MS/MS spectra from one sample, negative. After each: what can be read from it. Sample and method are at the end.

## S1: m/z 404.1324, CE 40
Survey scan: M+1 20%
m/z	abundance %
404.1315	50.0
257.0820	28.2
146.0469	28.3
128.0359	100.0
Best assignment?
Composition C15H22N3O10-; not identified further. Class: Carboxylic acids and derivatives. (p = 0.99). Eluted at 1.1 min.
Annotated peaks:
- 128.0359 C5H6NO3-
- 146.0469 C5H8NO4-
- 257.0820 C13H11N3O3-•
- 404.1315 precursor

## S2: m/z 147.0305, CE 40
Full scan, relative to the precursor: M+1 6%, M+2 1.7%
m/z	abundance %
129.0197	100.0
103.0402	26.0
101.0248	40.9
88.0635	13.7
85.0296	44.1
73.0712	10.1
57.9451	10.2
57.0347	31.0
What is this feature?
Level 2: 2-Hydroxyglutaric acid | C5H8O5 | [M-H]- | O=C(O)CCC(O)C(=O)O The spectrum does not separate it from 3-Hydroxyglutaric acid (O=C(O)CC(O)CC(=O)O). Compound class: Organic acids and derivatives / Hydroxy acids and derivatives. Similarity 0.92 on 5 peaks. Eluted at 1.1 min.
Annotated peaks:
- 57.0347 C3H5O-
- 85.0296 C4H5O2-
- 101.0248 C4H5O3-
- 103.0402 C4H7O3-
- 129.0197 C5H5O4-

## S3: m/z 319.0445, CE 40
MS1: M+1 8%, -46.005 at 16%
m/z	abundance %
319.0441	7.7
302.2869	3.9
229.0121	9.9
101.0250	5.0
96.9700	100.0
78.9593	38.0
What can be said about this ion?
Composition C8H16O11P-; not identified further. Class: Organooxygen compounds. (p = 1.00). Eluted at 1.1 min.
Annotated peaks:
- 78.9593 O3P-
- 96.9700 H2O4P-
- 101.0250 C4H5O3-
- 229.0121 C5H10O8P-
- 319.0441 precursor

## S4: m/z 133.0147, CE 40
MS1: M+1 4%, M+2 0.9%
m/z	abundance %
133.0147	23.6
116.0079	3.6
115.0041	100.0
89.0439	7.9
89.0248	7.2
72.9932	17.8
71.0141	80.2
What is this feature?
Composition C4H5O5-; not identified further. Class: Hydroxy acids and derivatives. (p = 1.00). Eluted at 1.1 min.
Annotated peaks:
- 71.0141 C3H3O2-
- 72.9932 C2HO3-
- 89.0248 C3H5O3-
- 115.0041 C4H3O4-
- 133.0147 precursor

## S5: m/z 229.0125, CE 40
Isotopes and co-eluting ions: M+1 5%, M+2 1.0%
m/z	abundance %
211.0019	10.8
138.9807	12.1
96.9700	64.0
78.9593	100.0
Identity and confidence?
Composition C5H10O8P-; not identified further. (p = 1.00). Eluted at 1.2 min.
Annotated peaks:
- 78.9593 O3P-
- 96.9700 H2O4P-
- 138.9807 C2H4O5P-
- 211.0019 C5H8O7P-

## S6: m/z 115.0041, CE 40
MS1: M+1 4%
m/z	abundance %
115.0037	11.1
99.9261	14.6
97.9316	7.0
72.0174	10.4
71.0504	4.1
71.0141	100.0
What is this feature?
Ion C4H3O4-, likely [M-H]- of C4H4O4; structure open. (p = 0.96). Eluted at 1.2 min.
Structure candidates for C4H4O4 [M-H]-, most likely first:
- Fumaric acid, O=C(O)C=CC(=O)O, p=0.32
- 3-hydroxy-4-oxobut-2-enoic acid, O=CC(O)=CC(=O)O, p=0.07
- 2-oxooxetane-3-carboxylic acid, O=C(O)C1COC1=O, p=0.03
- something else, p=0.58
Annotated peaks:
- 71.0141 C3H3O2-
- 115.0037 precursor

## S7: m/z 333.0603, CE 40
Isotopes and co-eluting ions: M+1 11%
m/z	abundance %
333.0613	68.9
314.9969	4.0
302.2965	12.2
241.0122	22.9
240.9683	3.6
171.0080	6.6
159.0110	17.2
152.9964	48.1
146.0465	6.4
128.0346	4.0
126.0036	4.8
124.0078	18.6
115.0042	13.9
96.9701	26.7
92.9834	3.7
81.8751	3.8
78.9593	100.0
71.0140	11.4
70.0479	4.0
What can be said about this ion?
Ion C9H18O11P-, likely [M-H]- of C9H19O11P; structure open. (p = 0.96). Eluted at 1.2 min.
Structure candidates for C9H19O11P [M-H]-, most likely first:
- Glycerylphosphoinositol, O=P(O)(OCC(O)CO)OC1C(O)C(O)C(O)C(O)C1O, p=0.33
- O=P(O)(OC(CO)CO)OC1C(O)C(O)C(O)C(O)C1O (in silico), p=0.05
- something else, p=0.62
Annotated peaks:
- 71.0140 C3H3O2-
- 78.9593 O3P-
- 96.9701 H2O4P-
- 115.0042 C4H3O4-
- 152.9964 C3H6O5P-
- 241.0122 C6H10O8P-
- 333.0613 precursor

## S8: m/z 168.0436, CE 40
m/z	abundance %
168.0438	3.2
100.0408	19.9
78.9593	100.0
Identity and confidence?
Ion C4H11NO4P-, likely [M-H]- of C4H12NO4P; structure open. Class: Organic phosphoric acids and derivatives. (p = 0.99). Eluted at 1.2 min.
Structure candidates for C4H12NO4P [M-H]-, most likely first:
- Demanyl phosphate, CN(C)CCOP(=O)(O)O, p=0.45
- 2-(ethylamino)ethyl dihydrogen phosphate, CCNCCOP(=O)(O)O, p=0.06
- (2-amino-2-methylpropyl) dihydrogen phosphate, CC(C)(N)COP(=O)(O)O, p=0.04
- something else, p=0.45
Annotated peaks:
- 78.9593 O3P-
- 168.0438 precursor

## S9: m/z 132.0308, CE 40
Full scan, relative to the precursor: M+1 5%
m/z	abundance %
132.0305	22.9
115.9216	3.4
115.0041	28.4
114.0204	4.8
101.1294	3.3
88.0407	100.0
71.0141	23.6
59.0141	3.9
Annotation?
Composition C4H6NO4-; not identified further. Class: Carboxylic acids and derivatives. (p = 1.00). Eluted at 1.3 min.
Annotated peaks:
- 71.0141 C3H3O2-
- 88.0407 C3H6NO2-
- 114.0204 C4H4NO3-
- 115.0041 C4H3O4-
- 132.0305 precursor

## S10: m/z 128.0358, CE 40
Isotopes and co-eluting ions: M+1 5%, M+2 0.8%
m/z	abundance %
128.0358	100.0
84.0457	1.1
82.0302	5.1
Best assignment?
Composition C5H6NO3-; not identified further. (p = 1.00). Eluted at 1.3 min.
Annotated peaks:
- 82.0302 C4H4NO-
- 84.0457 C4H6NO-
- 128.0358 precursor

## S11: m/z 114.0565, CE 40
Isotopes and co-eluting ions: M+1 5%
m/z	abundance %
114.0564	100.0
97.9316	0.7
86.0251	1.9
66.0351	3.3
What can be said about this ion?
Ion C5H8NO2-, likely [M-H]- of C5H9NO2; structure open. (p = 0.91). Eluted at 1.3 min.
Structure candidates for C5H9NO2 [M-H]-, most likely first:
- Pleurocybellaziridin, CC1(C)NC1C(=O)O, p=0.11
- something else, p=0.89
Annotated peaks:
- 66.0351 C4H4N-
- 86.0251 C3H4NO2-
- 114.0564 precursor

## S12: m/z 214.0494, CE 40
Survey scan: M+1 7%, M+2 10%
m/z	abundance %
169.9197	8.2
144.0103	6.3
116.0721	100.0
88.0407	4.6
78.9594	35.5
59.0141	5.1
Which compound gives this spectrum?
Ion C5H13NO6P-, likely [M+HCOO]- of C4H12NO4P; structure open. Class: Organic phosphoric acids and derivatives. Another ion of the same compound would help confirm this. (p = 0.92). Eluted at 1.4 min.
Annotated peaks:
- 59.0141 C2H3O2-
- 78.9594 O3P-
- 88.0407 C3H6NO2-
- 116.0721 C5H10NO2-

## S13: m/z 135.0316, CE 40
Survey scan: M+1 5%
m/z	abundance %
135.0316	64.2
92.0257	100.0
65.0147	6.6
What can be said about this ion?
Ion C5H3N4O-, likely [M-H]- of C5H4N4O; structure open. Class: Imidazopyrimidines. (p = 1.00). Eluted at 2.0 min.
Structure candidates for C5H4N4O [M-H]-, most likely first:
- Hypoxanthine, Oc1ncnc2nc[nH]c12, p=0.26
- Allopurinol, Oc1ncnc2n[nH]cc12, p=0.16
- 2-Hydroxypurine, O=c1ncc2[nH]cnc2[nH]1, p=0.05
- something else, p=0.53
Annotated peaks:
- 65.0147 C3HN2-
- 92.0257 C4H2N3-
- 135.0316 precursor

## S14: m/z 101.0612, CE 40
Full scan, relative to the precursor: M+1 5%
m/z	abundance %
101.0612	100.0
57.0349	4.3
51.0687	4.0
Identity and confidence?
Ion C5H9O2-, likely [M-H]- of C5H10O2; structure open. (p = 0.94). Eluted at 3.9 min.
Structure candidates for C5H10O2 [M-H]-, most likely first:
- isovalerate, CC(C)CC(=O)O, p=0.06
- 2-methylbutanoate, CCC(C)C(=O)O, p=0.03
- Pivalic acid, CC(C)(C)C(=O)O, p=0.03
- something else, p=0.88
Annotated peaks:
- 57.0349 C3H5O-
- 101.0612 precursor

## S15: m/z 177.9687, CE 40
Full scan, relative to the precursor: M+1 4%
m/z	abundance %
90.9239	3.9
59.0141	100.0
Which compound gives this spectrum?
No confident match or formula. Eluted at 4.6 min.

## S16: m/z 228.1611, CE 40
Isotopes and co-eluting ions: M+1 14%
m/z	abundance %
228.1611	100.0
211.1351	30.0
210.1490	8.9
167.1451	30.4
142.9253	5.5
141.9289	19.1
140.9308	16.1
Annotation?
Ion C12H22NO3-, likely [M-H]- of C12H23NO3; structure open. (p = 0.99). Eluted at 10.0 min.
Structure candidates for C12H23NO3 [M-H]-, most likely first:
- 12-amino-12-oxododecanoic acid, NC(=O)CCCCCCCCCCC(=O)O (in silico), p=0.20
- something else, p=0.80
Annotated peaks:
- 167.1451 C11H19O-
- 211.1351 C12H19O3-
- 228.1611 precursor

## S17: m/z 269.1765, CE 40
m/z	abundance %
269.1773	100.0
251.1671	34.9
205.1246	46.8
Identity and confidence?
Composition C15H25O4-; not identified further. Another ion of the same compound would help confirm this. (p = 0.90). Eluted at 11.5 min.
Annotated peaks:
- 205.1246 C13H17O2-
- 269.1773 precursor

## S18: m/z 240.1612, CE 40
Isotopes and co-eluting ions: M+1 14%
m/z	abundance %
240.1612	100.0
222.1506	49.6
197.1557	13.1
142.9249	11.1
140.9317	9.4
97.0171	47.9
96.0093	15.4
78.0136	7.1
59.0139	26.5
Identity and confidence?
Ion C13H22NO3-, likely [M-H]- of C13H23NO3; structure open. (p = 0.81). Eluted at 11.7 min.
Annotated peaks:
- 59.0139 C2H3O2-
- 96.0093 C4H2NO2-
- 97.0171 C4H3NO2-•
- 197.1557 C12H21O2-
- 222.1506 C13H20NO2-
- 240.1612 precursor

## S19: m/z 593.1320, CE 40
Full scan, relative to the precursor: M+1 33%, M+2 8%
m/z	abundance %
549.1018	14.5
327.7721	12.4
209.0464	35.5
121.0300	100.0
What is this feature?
Ion C30H25O13-, likely [M-H]- of C30H26O13; structure open. (p = 0.92). Eluted at 11.7 min.
Structure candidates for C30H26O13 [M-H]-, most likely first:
- O=C(O)c1ccc(C(=O)OCCOC(=O)c2ccc(C(=O)OCCOC(=O)c3ccc(C(=O)OCCO)cc3)cc2)cc1, p=0.29
- something else, p=0.71
Annotated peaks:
- 121.0300 C7H5O2-
- 209.0464 C10H9O5-

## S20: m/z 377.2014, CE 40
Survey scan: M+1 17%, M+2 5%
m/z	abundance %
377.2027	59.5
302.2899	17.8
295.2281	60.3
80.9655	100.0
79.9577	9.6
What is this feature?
Composition C18H33O6S-; not identified further. (p = 0.99). Eluted at 11.7 min.
Annotated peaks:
- 80.9655 HO3S-
- 295.2281 C18H31O3-
- 377.2027 precursor

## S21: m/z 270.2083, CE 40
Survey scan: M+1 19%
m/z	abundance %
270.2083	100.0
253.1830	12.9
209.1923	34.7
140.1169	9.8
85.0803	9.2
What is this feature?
Composition C15H28NO3-; not identified further. (p = 0.95). Eluted at 12.0 min.
Annotated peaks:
- 209.1923 C14H25O-
- 270.2083 precursor

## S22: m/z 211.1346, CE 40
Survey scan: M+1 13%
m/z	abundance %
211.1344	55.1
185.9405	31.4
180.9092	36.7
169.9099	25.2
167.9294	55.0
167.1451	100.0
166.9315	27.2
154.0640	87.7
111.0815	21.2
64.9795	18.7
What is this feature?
Ion C12H19O3-, likely [M-H]- of C12H20O3; structure open. (p = 0.97). Eluted at 12.2 min.
Structure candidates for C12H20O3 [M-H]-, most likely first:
- 3,3-dibutyloxolane-2,5-dione, CCCCC1(CCCC)CC(=O)OC1=O, p=0.09
- 3,4-ditert-butyloxolane-2,5-dione, CC(C)(C)C1C(=O)OC(=O)C1C(C)(C)C, p=0.06
- 3,3-bis(2-methylpropyl)oxolane-2,5-dione, CC(C)CC1(CC(C)C)CC(=O)OC1=O, p=0.05
- something else, p=0.80
Annotated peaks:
- 111.0815 C7H11O-
- 154.0640 C8H10O3-•
- 167.1451 C11H19O-
- 211.1344 precursor

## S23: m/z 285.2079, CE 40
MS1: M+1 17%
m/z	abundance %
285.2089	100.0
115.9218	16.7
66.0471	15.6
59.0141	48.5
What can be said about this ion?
Composition C16H29O4-; not identified further. (p = 0.98). Eluted at 12.8 min.
Annotated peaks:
- 59.0141 C2H3O2-
- 285.2089 precursor

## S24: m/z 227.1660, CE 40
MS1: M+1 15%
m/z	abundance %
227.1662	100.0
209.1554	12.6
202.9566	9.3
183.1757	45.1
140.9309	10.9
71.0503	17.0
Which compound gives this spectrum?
Ion C13H23O3-, likely [M-H]- of C13H24O3; structure open. Class: Fatty Acyls. (p = 0.97). Eluted at 12.8 min.
Structure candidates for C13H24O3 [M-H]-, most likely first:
- 11-oxotridecanoic acid, CCC(=O)CCCCCCCCCC(=O)O, p=0.23
- 4-oxotridecanoic acid, CCCCCCCCCC(=O)CCC(=O)O, p=0.11
- 10-keto tridecanoic acid, CCCC(=O)CCCCCCCCC(=O)O, p=0.04
- 12-keto tridecanoic acid, CC(=O)CCCCCCCCCCC(=O)O, p=0.03
- something else, p=0.59
Annotated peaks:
- 71.0503 C4H7O-
- 183.1757 C12H23O-
- 209.1554 C13H21O2-
- 227.1662 precursor

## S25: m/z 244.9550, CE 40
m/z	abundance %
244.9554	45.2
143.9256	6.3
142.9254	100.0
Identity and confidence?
Level 4: C5H6BrF3N2O | [M-H]-. Eluted at 13.2 min.
Annotated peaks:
- 142.9254 C3BrN2-
- 244.9554 precursor

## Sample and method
Organism: Mus musculus
MS platform: Thermo Q Exactive HF hybrid Orbitrap
Sample metadata: material: anterior cingulate cortex; strain: C57 (wild-type control for Shank3b); genotype: wild type; chromatography: Reversed phase; Thermo Hypersil GOLD aQ (100 x 2.1mm,1.9um); sample source: Anterior Cingulate Cortex; treatment: WT
Project: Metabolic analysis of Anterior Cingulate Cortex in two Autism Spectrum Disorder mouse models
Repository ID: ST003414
